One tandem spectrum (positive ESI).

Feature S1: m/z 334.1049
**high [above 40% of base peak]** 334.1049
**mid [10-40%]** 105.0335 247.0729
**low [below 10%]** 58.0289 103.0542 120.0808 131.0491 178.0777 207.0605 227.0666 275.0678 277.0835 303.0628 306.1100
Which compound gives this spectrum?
Level 2: Flurtamone | C18H14F3NO2 | [M+H]+ | FC(F)(F)c1cccc(C2=C(NC)OC(c3ccccc3)C2=O)c1.
Fragment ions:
- 334.1049 = C18H15F3NO2+ (precursor)
- 306.1100 = C17H15F3NO+ (CO lost)
- 303.0628 = C17H10F3O2+ (CH5N lost)
- 277.0835 = C16H12F3O+ (C2H3NO lost)
- 275.0678 = C16H10F3O+ (C2H5NO lost)
- 247.0729 = C15H10F3+ (C3H5NO2 lost)
- 227.0666 = C15H9F2+ (C3H6FNO2 lost)
- 207.0605 = C15H8F+ (C3H7F2NO2 lost)
- 178.0777 = C14H10+•
- 131.0491 = C9H7O+
- 120.0808 = C8H10N+
- 105.0335 = C7H5O+
- 103.0542 = C8H7+
- 58.0289 = C2H4NO+
